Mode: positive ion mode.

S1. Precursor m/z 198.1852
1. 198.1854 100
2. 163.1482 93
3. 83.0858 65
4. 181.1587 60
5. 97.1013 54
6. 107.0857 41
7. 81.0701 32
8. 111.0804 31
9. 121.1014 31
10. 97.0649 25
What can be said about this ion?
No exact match. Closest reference: 3-hydroxylauric acid, CCCCCCCCCC(O)CC(=O)O ([M+H-H2O]+ 199.1693), shifted by -0.9840 (+HN -O). Ion formula C12H24NO+. Probably O replaced by NH (such as acid to amide); the site is not known. It comes off at 6.8 min.
Peaks:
81.0701 = C6H9+
83.0858 = C6H11+
97.0649 = C6H9O+
97.1013 = C7H13+
107.0857 = C8H11+
111.0804 = C7H11O+
121.1014 = C9H13+
163.1482 = C12H19+
181.1587 = C12H21O+
198.1854 = C12H24NO+ (precursor)

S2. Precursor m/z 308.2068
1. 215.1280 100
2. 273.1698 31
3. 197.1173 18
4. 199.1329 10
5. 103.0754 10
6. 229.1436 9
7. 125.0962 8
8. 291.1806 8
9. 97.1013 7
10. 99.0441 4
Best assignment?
Likely formula C14H26O6 ([M+NH4]+, ion C14H30NO6+). Likely class: Hydroxy acids and derivatives. It comes off at 7.1 min.
Peaks:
97.1013 = C7H13+
103.0754 = C5H11O2+
125.0962 = C8H13O+
197.1173 = C11H17O3+
199.1329 = C11H19O3+
215.1280 = C11H19O4+
229.1436 = C12H21O4+
273.1698 = C14H25O5+
291.1806 = C14H27O6+
Possible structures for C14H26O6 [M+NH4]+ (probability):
COCCOCCOC(=O)CCCCCCCC(=O)O (in silico) 13%
not listed 87%

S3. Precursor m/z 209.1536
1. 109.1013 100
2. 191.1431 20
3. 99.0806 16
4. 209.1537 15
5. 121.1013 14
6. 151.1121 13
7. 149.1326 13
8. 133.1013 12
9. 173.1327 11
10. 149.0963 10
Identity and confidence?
Composition C13H21O2+; not identified further. It comes off at 6.9 min.
Peaks:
99.0806 = C6H11O+
109.1013 = C8H13+
121.1013 = C9H13+
133.1013 = C10H13+
149.0963 = C10H13O+
149.1326 = C11H17+
151.1121 = C10H15O+
173.1327 = C13H17+
191.1431 = C13H19O+
209.1537 = C13H21O2+ (precursor)

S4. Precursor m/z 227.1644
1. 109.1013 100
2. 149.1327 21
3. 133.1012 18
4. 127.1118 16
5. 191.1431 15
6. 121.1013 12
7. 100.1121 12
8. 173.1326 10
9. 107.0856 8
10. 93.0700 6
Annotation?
Likely formula C13H22O3 ([M+H]+, ion C13H23O3+). It comes off at 6.8 min.
Peaks:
93.0700 = C7H9+
107.0856 = C8H11+
109.1013 = C8H13+
121.1013 = C9H13+
127.1118 = C8H15O+
133.1012 = C10H13+
149.1327 = C11H17+
173.1326 = C13H17+
191.1431 = C13H19O+

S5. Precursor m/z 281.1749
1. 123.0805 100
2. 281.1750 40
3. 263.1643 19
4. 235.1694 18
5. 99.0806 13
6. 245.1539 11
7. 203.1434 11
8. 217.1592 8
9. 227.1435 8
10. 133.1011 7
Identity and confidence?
Composition C16H25O4+; not identified further. It comes off at 7.2 min.
Peaks:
99.0806 = C6H11O+
123.0805 = C8H11O+
133.1011 = C10H13+
203.1434 = C14H19O+
217.1592 = C15H21O+
227.1435 = C16H19O+
235.1694 = C15H23O2+
245.1539 = C16H21O2+
263.1643 = C16H23O3+
281.1750 = C16H25O4+ (precursor)

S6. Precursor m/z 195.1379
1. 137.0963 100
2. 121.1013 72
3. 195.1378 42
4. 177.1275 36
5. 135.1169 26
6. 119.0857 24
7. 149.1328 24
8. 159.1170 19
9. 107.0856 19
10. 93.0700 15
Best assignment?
Composition C12H19O2+; not identified further. It comes off at 6.9 min.
Peaks:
93.0700 = C7H9+
107.0856 = C8H11+
119.0857 = C9H11+
121.1013 = C9H13+
135.1169 = C10H15+
137.0963 = C9H13O+
149.1328 = C11H17+
159.1170 = C12H15+
177.1275 = C12H17O+
195.1378 = C12H19O2+ (precursor)

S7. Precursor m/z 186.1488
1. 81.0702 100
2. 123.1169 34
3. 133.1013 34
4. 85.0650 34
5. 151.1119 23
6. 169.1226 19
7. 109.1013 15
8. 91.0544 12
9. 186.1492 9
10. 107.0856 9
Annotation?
Composition C10H20NO2+; not identified further. It comes off at 6.9 min.
Peaks:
81.0702 = C6H9+
85.0650 = C5H9O+
91.0544 = C7H7+
107.0856 = C8H11+
109.1013 = C8H13+
123.1169 = C9H15+
133.1013 = C10H13+
151.1119 = C10H15O+
169.1226 = C10H17O2+
186.1492 = C10H20NO2+ (precursor)

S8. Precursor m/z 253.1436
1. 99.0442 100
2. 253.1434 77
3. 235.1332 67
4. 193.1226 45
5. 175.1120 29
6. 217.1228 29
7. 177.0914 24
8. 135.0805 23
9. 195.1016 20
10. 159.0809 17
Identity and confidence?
Likely formula C14H20O4 ([M+H]+, ion C14H21O4+). It comes off at 6.8 min.
Peaks:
99.0442 = C5H7O2+
135.0805 = C9H11O+
159.0809 = C11H11O+
175.1120 = C12H15O+
177.0914 = C11H13O2+
193.1226 = C12H17O2+
195.1016 = C11H15O3+
217.1228 = C14H17O2+
235.1332 = C14H19O3+
253.1434 = C14H21O4+ (precursor)

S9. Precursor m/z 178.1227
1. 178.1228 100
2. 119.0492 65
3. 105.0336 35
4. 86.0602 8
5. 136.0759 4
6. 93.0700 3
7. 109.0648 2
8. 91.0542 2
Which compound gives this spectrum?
Likely formula C11H15NO ([M+H]+, ion C11H16NO+). It comes off at 7.0 min.
Peaks:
86.0602 = C4H8NO+
93.0700 = C7H9+
105.0336 = C7H5O+
119.0492 = C8H7O+
136.0759 = C8H10NO+
178.1228 = C11H16NO+ (precursor)

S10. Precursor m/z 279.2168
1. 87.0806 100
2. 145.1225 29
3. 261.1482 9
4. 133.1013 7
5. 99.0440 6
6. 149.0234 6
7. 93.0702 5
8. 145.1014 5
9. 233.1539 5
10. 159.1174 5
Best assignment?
Likely formula C14H30O5 ([M+H]+, ion C14H31O5+). Likely class: Organooxygen compounds. It comes off at 6.7 min.
Peaks:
87.0806 = C5H11O+
93.0702 = C7H9+
99.0440 = C5H7O2+
133.1013 = C10H13+
145.1014 = C11H13+
145.1225 = C8H17O2+
Possible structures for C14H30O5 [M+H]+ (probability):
CCOCC(C)OCC(C)OCC(C)OCC(C)O 37%
2-[2-[2-(2-ethoxypropoxy)propoxy]propoxy]propan-1-ol, CCOC(C)COC(C)COC(C)COC(C)CO 11%
not listed 52%

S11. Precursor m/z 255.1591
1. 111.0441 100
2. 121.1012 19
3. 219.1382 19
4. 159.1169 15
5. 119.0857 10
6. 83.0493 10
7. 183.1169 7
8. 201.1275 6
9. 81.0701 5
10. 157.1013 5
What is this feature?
Composition C14H23O4+; not identified further. It comes off at 7.1 min.
Peaks:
81.0701 = C6H9+
83.0493 = C5H7O+
111.0441 = C6H7O2+
119.0857 = C9H11+
121.1012 = C9H13+
157.1013 = C12H13+
159.1169 = C12H15+
183.1169 = C14H15+
201.1275 = C14H17O+
219.1382 = C14H19O2+

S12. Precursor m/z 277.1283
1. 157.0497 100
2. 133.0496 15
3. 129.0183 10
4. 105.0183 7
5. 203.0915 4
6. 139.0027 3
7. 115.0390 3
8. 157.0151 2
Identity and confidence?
Triethyl citrate, C12H20O7, [M+H]+, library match (level 2). SMILES CCOC(=O)CC(O)(CC(=O)OCC)C(=O)OCC. It comes off at 7.0 min.
Peaks:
105.0183 = C3H5O4+
115.0390 = C5H7O3+
129.0183 = C5H5O4+
133.0496 = C5H9O4+
157.0497 = C7H9O4+
203.0915 = C9H15O5+

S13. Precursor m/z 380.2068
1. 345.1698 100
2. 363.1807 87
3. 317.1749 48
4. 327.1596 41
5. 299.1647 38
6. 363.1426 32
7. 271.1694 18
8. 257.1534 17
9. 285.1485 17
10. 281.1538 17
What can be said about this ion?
Likely formula C20H26O6 ([M+NH4]+, ion C20H30NO6+). It comes off at 7.0 min.
Peaks:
257.1534 = C17H21O2+
271.1694 = C18H23O2+
281.1538 = C19H21O2+
285.1485 = C18H21O3+
299.1647 = C19H23O3+
317.1749 = C19H25O4+
327.1596 = C20H23O4+
345.1698 = C20H25O5+
363.1807 = C20H27O6+

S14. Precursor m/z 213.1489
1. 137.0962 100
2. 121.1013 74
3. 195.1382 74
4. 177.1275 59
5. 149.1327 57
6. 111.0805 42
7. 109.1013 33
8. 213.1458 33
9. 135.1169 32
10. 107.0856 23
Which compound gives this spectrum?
Likely formula C12H20O3 ([M+H]+, ion C12H21O3+). It comes off at 6.9 min.
Peaks:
107.0856 = C8H11+
109.1013 = C8H13+
111.0805 = C7H11O+
121.1013 = C9H13+
135.1169 = C10H15+
137.0962 = C9H13O+
149.1327 = C11H17+
177.1275 = C12H17O+
195.1382 = C12H19O2+

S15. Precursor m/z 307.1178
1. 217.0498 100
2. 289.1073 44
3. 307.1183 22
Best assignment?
Likely formula C16H18O6 ([M+H]+, ion C16H19O6+). It comes off at 6.8 min.
Peaks:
217.0498 = C12H9O4+
289.1073 = C16H17O5+
307.1183 = C16H19O6+ (precursor)

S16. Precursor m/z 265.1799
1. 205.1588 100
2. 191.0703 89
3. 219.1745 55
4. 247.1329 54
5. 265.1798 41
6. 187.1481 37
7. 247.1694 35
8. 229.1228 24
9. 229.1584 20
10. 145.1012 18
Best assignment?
Composition C16H25O3+; not identified further. It comes off at 6.9 min.
Peaks:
145.1012 = C11H13+
187.1481 = C14H19+
205.1588 = C14H21O+
219.1745 = C15H23O+
229.1584 = C16H21O+
247.1694 = C16H23O2+
265.1798 = C16H25O3+ (precursor)

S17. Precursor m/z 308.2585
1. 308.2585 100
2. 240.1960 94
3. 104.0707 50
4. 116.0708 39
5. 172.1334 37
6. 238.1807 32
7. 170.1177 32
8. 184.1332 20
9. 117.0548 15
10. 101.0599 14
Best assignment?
Composition C19H34NO2+; not identified further. It comes off at 6.9 min.
Peaks:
101.0599 = C5H9O2+
104.0707 = C4H10NO2+
116.0708 = C5H10NO2+
170.1177 = C9H16NO2+
172.1334 = C9H18NO2+
184.1332 = C10H18NO2+
238.1807 = C14H24NO2+
240.1960 = C14H26NO2+
308.2585 = C19H34NO2+ (precursor)

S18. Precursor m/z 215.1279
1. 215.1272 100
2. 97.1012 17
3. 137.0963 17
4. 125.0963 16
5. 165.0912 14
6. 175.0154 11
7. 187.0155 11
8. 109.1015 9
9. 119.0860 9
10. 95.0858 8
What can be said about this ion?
Composition C11H19O4+; not identified further. It comes off at 7.1 min.
Peaks:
95.0858 = C7H11+
97.1012 = C7H13+
109.1015 = C8H13+
119.0860 = C9H11+
125.0963 = C8H13O+
137.0963 = C9H13O+
165.0912 = C10H13O2+
215.1272 = C11H19O4+ (precursor)

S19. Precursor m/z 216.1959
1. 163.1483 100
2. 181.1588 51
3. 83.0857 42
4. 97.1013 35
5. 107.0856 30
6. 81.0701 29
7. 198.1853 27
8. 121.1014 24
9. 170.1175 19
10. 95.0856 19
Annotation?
Composition C12H26NO2+; not identified further. It comes off at 6.9 min.
Peaks:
81.0701 = C6H9+
83.0857 = C6H11+
95.0856 = C7H11+
97.1013 = C7H13+
107.0856 = C8H11+
121.1014 = C9H13+
163.1483 = C12H19+
181.1588 = C12H21O+
198.1853 = C12H24NO+

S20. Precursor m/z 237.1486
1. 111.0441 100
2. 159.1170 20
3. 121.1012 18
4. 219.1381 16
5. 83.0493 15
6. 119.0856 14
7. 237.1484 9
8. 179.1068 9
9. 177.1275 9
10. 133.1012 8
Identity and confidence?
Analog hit: 7-methylidene-10-oxo-4-propan-2-ylundec-5-enoic acid | C=C(C=CC(CCC(=O)O)C(C)C)CCC(C)=O | [M+H]+ | delta -16.0313 | -CH4. Formula C14H20O3, [M+H]+. The formula is firmer than the structure. It comes off at 7.1 min.
Peaks:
111.0441 = C6H7O2+
119.0856 = C9H11+
121.1012 = C9H13+
133.1012 = C10H13+
159.1170 = C12H15+
177.1275 = C12H17O+
179.1068 = C11H15O2+
219.1381 = C14H19O2+
237.1484 = C14H21O3+ (precursor)

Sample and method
Source given for the study: environmental samples
Acquired on: Q Exactive
Sample: material: reef water dissolved organic matter; setting: coral reef
Dataset: Moorea2021 Diel PearlJam Recharge
MassIVE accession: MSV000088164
